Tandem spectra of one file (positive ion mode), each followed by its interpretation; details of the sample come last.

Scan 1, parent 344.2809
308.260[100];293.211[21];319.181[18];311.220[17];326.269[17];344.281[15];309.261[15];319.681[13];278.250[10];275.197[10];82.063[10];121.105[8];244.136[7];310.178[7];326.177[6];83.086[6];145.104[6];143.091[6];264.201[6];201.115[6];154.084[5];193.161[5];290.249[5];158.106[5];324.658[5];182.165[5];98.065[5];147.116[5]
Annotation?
The ion is C19H38NO4+. Estimated probability 0.99. tR 4.7 min.
Peaks: 83.086 = C6H11+; 147.116 = C11H15+ (C8H23NO4 lost); 290.249 = C19H32NO+ (3 H2O lost); 308.260 = C19H34NO2+ (2 H2O lost); 326.269 = C19H36NO3+ (H2O lost); 344.281 = precursor

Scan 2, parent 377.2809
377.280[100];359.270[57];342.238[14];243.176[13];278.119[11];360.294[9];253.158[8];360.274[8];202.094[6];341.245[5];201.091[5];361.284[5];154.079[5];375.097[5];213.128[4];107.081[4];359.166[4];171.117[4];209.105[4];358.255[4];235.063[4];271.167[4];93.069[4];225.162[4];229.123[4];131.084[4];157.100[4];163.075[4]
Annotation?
The ion is C22H37N2O3+. Estimated probability 0.96. tR 4.7 min.
Peaks: 107.081 = C3H11N2O2+; 163.075 = C10H11O2+; 171.117 = C13H15+; 201.091 = C13H13O2+ (C9H24N2O lost); 243.176 = C17H23O+ (C5H14N2O2 lost); 359.270 = C22H35N2O2+ (H2O lost); 377.280 = precursor

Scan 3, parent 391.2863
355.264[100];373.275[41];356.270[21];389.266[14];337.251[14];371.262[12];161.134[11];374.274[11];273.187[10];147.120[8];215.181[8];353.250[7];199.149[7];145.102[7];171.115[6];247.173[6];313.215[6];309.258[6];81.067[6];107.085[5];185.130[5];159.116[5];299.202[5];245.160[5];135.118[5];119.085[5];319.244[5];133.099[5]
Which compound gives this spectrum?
The ion is C24H39O4+. Class: Steroids and steroid derivatives. Estimated probability 1.00. tR 4.8 min.
Peaks: 107.085 = C8H11+; 119.085 = C9H11+; 135.118 = C10H15+; 145.102 = C11H13+; 159.116 = C12H15+; 199.149 = C15H19+ (C9H20O4 lost); 309.258 = C23H33+ (CH6O4 lost); 313.215 = C21H29O2+ (C3H10O2 lost); 337.251 = C24H33O+ (3 H2O lost); 355.264 = C24H35O2+ (2 H2O lost); 373.275 = C24H37O3+ (H2O lost)

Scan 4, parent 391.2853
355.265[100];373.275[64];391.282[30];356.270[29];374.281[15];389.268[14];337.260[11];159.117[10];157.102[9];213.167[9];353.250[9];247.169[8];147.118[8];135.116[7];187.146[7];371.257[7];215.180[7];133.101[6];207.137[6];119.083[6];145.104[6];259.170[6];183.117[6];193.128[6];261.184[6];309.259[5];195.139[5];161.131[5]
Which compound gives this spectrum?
The ion is C24H39O4+. Class: Steroids and steroid derivatives. Estimated probability 1.00. tR 4.8 min.
Peaks: 133.101 = C10H13+; 147.118 = C11H15+; 157.102 = C12H13+; 159.117 = C12H15+; 183.117 = C14H15+; 195.139 = C12H19O2+ (C12H20O2 lost); 207.137 = C13H19O2+ (C11H20O2 lost); 215.180 = C16H23+ (C8H16O4 lost); 247.169 = C16H23O2+ (C8H16O2 lost); 259.170 = C17H23O2+ (C7H16O2 lost); 261.184 = C17H25O2+ (C7H14O2 lost); 309.259 = C23H33+ (CH6O4 lost); 355.265 = C24H35O2+ (2 H2O lost); 373.275 = C24H37O3+ (H2O lost); 391.282 = precursor

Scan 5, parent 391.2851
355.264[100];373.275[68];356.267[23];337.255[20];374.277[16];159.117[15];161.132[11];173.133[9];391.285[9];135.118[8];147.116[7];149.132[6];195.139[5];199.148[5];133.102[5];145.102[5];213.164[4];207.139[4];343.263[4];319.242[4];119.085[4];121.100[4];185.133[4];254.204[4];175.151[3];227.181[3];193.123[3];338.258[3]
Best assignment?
The ion is C24H39O4+. Class: Steroids and steroid derivatives. Estimated probability 1.00. tR 5.1 min.
Peaks: 119.085 = C9H11+; 133.102 = C10H13+; 135.118 = C10H15+; 145.102 = C11H13+; 147.116 = C11H15+; 149.132 = C11H17+; 159.117 = C12H15+; 161.132 = C12H17+; 173.133 = C13H17+; 195.139 = C12H19O2+ (C12H20O2 lost); 199.148 = C15H19+ (C9H20O4 lost); 207.139 = C13H19O2+ (C11H20O2 lost); 213.164 = C16H21+ (C8H18O4 lost); 319.242 = C24H31+ (H8O4 lost); 343.263 = C23H35O2+ (CH4O2 lost); 355.264 = C24H35O2+ (2 H2O lost); 373.275 = C24H37O3+ (H2O lost); 391.285 = precursor

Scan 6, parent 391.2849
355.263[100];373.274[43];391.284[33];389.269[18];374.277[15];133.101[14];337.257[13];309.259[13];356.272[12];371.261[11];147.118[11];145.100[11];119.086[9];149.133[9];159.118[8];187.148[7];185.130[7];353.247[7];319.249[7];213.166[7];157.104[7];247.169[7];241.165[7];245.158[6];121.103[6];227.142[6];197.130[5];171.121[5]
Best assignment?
The ion is C24H39O4+. Class: Steroids and steroid derivatives. Estimated probability 1.00. tR 4.8 min.
Peaks: 119.086 = C9H11+; 133.101 = C10H13+; 147.118 = C11H15+; 149.133 = C11H17+; 159.118 = C12H15+; 187.148 = C14H19+; 247.169 = C16H23O2+ (C8H16O2 lost); 309.259 = C23H33+ (CH6O4 lost); 355.263 = C24H35O2+ (2 H2O lost); 356.272 = C24H36O2+•; 373.274 = C24H37O3+ (H2O lost); 391.284 = precursor

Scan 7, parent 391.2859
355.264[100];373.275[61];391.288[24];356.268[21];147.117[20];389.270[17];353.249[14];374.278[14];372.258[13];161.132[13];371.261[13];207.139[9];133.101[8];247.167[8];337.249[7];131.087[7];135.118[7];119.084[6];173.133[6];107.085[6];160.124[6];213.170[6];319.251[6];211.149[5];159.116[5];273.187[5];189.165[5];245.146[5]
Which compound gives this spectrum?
The ion is C24H39O4+. Class: Steroids and steroid derivatives. Estimated probability 1.00. tR 5.6 min.
Peaks: 107.085 = C8H11+; 131.087 = C10H11+; 133.101 = C10H13+; 135.118 = C10H15+; 147.117 = C11H15+; 159.116 = C12H15+; 161.132 = C12H17+; 173.133 = C13H17+; 211.149 = C16H19+ (C8H20O4 lost); 355.264 = C24H35O2+ (2 H2O lost); 373.275 = C24H37O3+ (H2O lost); 391.288 = precursor

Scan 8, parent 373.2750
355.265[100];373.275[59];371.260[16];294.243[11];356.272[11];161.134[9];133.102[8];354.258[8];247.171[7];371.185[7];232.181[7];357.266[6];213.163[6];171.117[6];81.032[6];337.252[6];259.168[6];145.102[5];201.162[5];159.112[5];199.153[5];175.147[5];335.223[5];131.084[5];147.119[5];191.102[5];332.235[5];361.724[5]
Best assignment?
The ion is C24H37O3+. Class: Steroids and steroid derivatives. Estimated probability 0.99. tR 4.5 min.
Peaks: 133.102 = C10H13+; 145.102 = C11H13+; 171.117 = C13H15+; 175.147 = C13H19+ (C11H18O3 lost); 213.163 = C16H21+ (C8H16O3 lost); 247.171 = C16H23O2+ (C8H14O lost); 337.252 = C24H33O+ (2 H2O lost); 355.265 = C24H35O2+ (H2O lost); 356.272 = C24H36O2+•; 373.275 = precursor

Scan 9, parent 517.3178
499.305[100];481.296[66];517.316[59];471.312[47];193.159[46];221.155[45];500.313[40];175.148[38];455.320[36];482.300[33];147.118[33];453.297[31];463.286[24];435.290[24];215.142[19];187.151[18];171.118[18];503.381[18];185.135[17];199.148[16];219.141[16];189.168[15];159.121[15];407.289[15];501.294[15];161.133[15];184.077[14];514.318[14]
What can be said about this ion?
The ion is C30H45O7+. Estimated probability 1.00. tR 5.0 min.
Peaks: 147.118 = C11H15+; 161.133 = C12H17+; 175.148 = C13H19+; 193.159 = C13H21O+; 199.148 = C15H19+; 435.290 = C29H39O3+ (CH6O4 lost); 463.286 = C30H39O4+ (3 H2O lost); 471.312 = C29H43O5+ (CH2O2 lost); 481.296 = C30H41O5+ (2 H2O lost); 499.305 = C30H43O6+ (H2O lost); 500.313 = C30H44O6+•; 517.316 = precursor

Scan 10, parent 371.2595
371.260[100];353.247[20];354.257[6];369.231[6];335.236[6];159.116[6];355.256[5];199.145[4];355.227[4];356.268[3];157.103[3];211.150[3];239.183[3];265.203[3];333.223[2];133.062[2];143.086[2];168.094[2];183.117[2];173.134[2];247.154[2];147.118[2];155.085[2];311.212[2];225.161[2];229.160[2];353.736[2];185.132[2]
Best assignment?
The ion is C24H35O3+. Estimated probability 1.00. tR 4.7 min.
Peaks: 143.086 = C11H11+; 147.118 = C11H15+; 155.085 = C12H11+; 159.116 = C12H15+; 168.094 = C13H12+•; 183.117 = C14H15+ (C10H20O3 lost); 185.132 = C14H17+ (C10H18O3 lost); 335.236 = C24H31O+ (2 H2O lost); 353.247 = C24H33O2+ (H2O lost); 354.257 = C24H34O2+•; 355.227 = C23H31O3+ (CH4 lost); 371.260 = precursor

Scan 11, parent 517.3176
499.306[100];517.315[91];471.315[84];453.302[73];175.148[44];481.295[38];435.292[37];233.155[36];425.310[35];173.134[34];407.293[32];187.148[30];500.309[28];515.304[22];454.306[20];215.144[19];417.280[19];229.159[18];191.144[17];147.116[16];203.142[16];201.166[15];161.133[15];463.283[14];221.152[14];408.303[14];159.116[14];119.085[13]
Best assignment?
Ion C30H45O7+, likely [M+H]+ of C30H44O7; structure open. Estimated probability 0.92. tR 5.7 min.
Peaks: 119.085 = C9H11+; 159.116 = C12H15+; 161.133 = C12H17+; 175.148 = C13H19+; 187.148 = C14H19+; 191.144 = C13H19O+; 215.144 = C15H19O+; 229.159 = C16H21O+; 233.155 = C15H21O2+; 408.303 = C28H40O2+•; 417.280 = C29H37O2+ (CH8O5 lost); 453.302 = C29H41O4+ (CH2O2 + H2O lost); 463.283 = C30H39O4+ (3 H2O lost); 481.295 = C30H41O5+ (2 H2O lost); 499.306 = C30H43O6+ (H2O lost); 517.315 = precursor

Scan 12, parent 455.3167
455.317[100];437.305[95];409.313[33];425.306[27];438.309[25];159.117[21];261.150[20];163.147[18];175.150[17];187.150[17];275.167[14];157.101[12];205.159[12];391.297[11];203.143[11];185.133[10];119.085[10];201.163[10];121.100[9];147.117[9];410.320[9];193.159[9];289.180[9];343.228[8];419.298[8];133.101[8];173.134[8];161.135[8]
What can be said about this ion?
The ion is C29H43O4+. Estimated probability 1.00. tR 5.6 min.
Peaks: 119.085 = C9H11+; 133.101 = C10H13+; 147.117 = C11H15+; 157.101 = C12H13+; 159.117 = C12H15+; 185.133 = C14H17+; 193.159 = C13H21O+; 203.143 = C14H19O+; 205.159 = C14H21O+; 261.150 = C16H21O3+ (C13H22O lost); 289.180 = C18H25O3+ (C11H18O lost); 343.228 = C22H31O3+ (C7H12O lost); 425.306 = C28H41O3+ (CH2O lost); 437.305 = C29H41O3+ (H2O lost); 455.317 = precursor

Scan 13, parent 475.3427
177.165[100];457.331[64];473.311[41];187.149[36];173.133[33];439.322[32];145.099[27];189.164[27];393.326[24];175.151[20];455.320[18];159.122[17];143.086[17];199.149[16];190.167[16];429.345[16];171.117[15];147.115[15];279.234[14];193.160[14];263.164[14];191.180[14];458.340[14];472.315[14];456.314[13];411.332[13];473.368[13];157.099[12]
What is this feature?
The ion is C29H47O5+. Estimated probability 0.99. tR 5.2 min.
Peaks: 143.086 = C11H11+; 171.117 = C13H15+; 173.133 = C13H17+; 177.165 = C13H21+; 187.149 = C14H19+; 189.164 = C14H21+; 191.180 = C14H23+; 199.149 = C15H19+; 263.164 = C16H23O3+; 439.322 = C29H43O3+ (2 H2O lost); 457.331 = C29H45O4+ (H2O lost); 458.340 = C29H46O4+•
Structure candidates for C29H46O5 [M+H]+, most likely first: CC1CCCC2(C(=O)O)CCC3(C)C(=CCC4C5(C)CC(O)C(O)C(C)(CO)C5CCC43C)C12 (10%); something else (90%)

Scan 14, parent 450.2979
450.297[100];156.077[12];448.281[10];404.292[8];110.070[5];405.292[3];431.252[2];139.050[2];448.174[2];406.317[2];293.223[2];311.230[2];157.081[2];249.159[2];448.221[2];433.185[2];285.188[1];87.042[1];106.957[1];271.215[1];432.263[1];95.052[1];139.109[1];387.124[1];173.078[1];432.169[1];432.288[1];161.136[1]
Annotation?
The ion is C24H40N3O5+. Class: Carboxylic acids and derivatives. Estimated probability 0.97. tR 4.2 min.
Peaks: 110.070 = C5H8N3+; 139.050 = C6H7N2O2+; 156.077 = C6H10N3O2+; 249.159 = C14H21N2O2+; 293.223 = C17H29N2O2+ (C7H11NO3 lost); 404.292 = C23H38N3O3+ (CH2O2 lost); 432.263 = C24H36N2O5+•; 432.288 = C24H38N3O4+ (H2O lost); 450.297 = precursor

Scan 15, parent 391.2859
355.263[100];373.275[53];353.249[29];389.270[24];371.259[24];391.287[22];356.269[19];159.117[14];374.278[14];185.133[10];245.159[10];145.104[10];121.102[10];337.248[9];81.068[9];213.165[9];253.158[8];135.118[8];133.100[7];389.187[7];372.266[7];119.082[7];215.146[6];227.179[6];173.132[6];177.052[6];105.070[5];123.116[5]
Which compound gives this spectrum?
The ion is C24H39O4+. Class: Steroids and steroid derivatives. Estimated probability 1.00. tR 4.7 min.
Peaks: 105.070 = C8H9+; 121.102 = C9H13+; 159.117 = C12H15+; 173.132 = C13H17+; 185.133 = C14H17+; 227.179 = C17H23+ (C7H16O4 lost); 355.263 = C24H35O2+ (2 H2O lost); 373.275 = C24H37O3+ (H2O lost); 391.287 = precursor

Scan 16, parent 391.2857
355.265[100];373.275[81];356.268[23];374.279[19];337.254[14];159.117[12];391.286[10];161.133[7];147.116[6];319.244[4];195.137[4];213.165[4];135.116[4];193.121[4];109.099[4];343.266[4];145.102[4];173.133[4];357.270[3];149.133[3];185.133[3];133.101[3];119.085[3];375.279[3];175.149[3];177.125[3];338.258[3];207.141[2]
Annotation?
The ion is C24H39O4+. Class: Steroids and steroid derivatives. Estimated probability 1.00. tR 5.0 min.
Peaks: 147.116 = C11H15+; 159.117 = C12H15+; 161.133 = C12H17+; 195.137 = C12H19O2+ (C12H20O2 lost); 213.165 = C16H21+ (C8H18O4 lost); 337.254 = C24H33O+ (3 H2O lost); 355.265 = C24H35O2+ (2 H2O lost); 373.275 = C24H37O3+ (H2O lost); 391.286 = precursor

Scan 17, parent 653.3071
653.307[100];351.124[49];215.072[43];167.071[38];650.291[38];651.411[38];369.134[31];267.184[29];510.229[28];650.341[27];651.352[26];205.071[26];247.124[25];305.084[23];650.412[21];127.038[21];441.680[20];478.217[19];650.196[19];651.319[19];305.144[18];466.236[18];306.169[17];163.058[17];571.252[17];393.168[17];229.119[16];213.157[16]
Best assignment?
Unassigned. tR 4.1 min.

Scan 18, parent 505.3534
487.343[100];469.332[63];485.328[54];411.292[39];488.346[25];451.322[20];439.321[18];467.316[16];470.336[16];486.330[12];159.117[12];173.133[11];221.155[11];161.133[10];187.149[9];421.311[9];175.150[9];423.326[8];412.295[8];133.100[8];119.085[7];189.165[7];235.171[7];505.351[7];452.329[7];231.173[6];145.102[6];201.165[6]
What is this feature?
The ion is C30H49O6+. Estimated probability 1.00. tR 5.6 min.
Peaks: 119.085 = C9H11+; 145.102 = C11H13+; 159.117 = C12H15+; 161.133 = C12H17+; 173.133 = C13H17+; 187.149 = C14H19+; 189.165 = C14H21+; 221.155 = C14H21O2+; 411.292 = C27H39O3+ (C3H10O3 lost); 421.311 = C29H41O2+ (CH8O4 lost); 423.326 = C29H43O2+ (CH6O4 lost); 439.321 = C29H43O3+ (CH6O3 lost); 451.322 = C30H43O3+ (3 H2O lost); 469.332 = C30H45O4+ (2 H2O lost); 487.343 = C30H47O5+ (H2O lost); 505.351 = precursor

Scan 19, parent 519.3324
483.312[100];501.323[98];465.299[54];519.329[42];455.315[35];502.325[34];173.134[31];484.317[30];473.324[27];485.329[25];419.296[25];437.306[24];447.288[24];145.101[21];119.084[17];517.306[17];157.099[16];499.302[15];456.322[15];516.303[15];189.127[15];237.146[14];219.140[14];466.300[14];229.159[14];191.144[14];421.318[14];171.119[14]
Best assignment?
Ion C30H47O7+, likely [M+H]+ of C30H46O7; structure open. Estimated probability 0.82. tR 4.4 min.
Peaks: 145.101 = C11H13+; 173.134 = C13H17+; 189.127 = C13H17O+; 229.159 = C16H21O+; 419.296 = C29H39O2+ (CH8O5 lost); 437.306 = C29H41O3+ (CH6O4 lost); 447.288 = C30H39O3+ (H8O4 lost); 455.315 = C29H43O4+ (CH2O2 + H2O lost); 456.322 = C29H44O4+•; 465.299 = C30H41O4+ (3 H2O lost); 483.312 = C30H43O5+ (2 H2O lost); 501.323 = C30H45O6+ (H2O lost); 519.329 = precursor

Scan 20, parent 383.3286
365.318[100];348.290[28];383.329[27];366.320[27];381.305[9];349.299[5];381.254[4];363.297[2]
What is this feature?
Ion C22H43N2O3+, likely [M+H]+ of C22H42N2O3; structure open. Estimated probability 0.95. tR 5.2 min.
Peaks: 348.290 = C22H38NO2+ (H2O + NH3 lost); 365.318 = C22H41N2O2+ (H2O lost); 383.329 = precursor

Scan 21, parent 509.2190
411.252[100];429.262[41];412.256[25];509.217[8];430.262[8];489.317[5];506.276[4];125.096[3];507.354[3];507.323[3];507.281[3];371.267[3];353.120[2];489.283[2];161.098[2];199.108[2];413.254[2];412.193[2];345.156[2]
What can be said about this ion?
Ion C24H38NaO8S+, likely [M+Na]+ of C24H38O8S; structure open. Class: Steroids and steroid derivatives. Estimated probability 0.96. tR 4.6 min.
Peaks: 411.252 = C24H36NaO4+ (H2O4S lost); 429.262 = C24H38NaO5+ (SO3 lost); 509.217 = precursor
Structure candidates for C24H38O8S [M+Na]+, most likely first: CC(CCC(=O)O)C1CCC2C3C(O)CC4CC(OS(=O)(=O)O)CCC4(C)C3CC(=O)C12C (in silico) (13%); CC(CCC(=O)O)C1CCC2C3C(OS(=O)(=O)O)CC4CC(=O)CCC4(C)C3CC(O)C12C (13%); CC(CCC(=O)O)C1CCC2C3C(=O)CC4CC(O)CCC4(C)C3CC(OS(=O)(=O)O)C12C (in silico) (3%); something else (71%)

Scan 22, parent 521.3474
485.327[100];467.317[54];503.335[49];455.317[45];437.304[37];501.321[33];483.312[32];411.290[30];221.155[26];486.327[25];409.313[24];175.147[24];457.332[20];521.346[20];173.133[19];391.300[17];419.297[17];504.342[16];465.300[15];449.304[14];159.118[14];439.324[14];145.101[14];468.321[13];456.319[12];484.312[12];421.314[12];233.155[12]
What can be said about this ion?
The ion is C30H49O7+. Estimated probability 1.00. tR 4.7 min.
Peaks: 145.101 = C11H13+; 173.133 = C13H17+; 175.147 = C13H19+; 233.155 = C15H21O2+; 391.300 = C28H39O+ (C2H10O6 lost); 411.290 = C27H39O3+ (C3H10O4 lost); 419.297 = C29H39O2+ (CH10O5 lost); 421.314 = C22H45O7+ (C8H4 lost); 437.304 = C29H41O3+ (CH8O4 lost); 449.304 = C30H41O3+ (H8O4 lost); 455.317 = C29H43O4+ (CH6O3 lost); 457.332 = C29H45O4+ (CH2O2 + H2O lost); 467.317 = C30H43O4+ (3 H2O lost); 485.327 = C30H45O5+ (2 H2O lost); 503.335 = C30H47O6+ (H2O lost); 521.346 = precursor

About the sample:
Organism or sample type: Mus musculus
MS platform: maXis
Preparation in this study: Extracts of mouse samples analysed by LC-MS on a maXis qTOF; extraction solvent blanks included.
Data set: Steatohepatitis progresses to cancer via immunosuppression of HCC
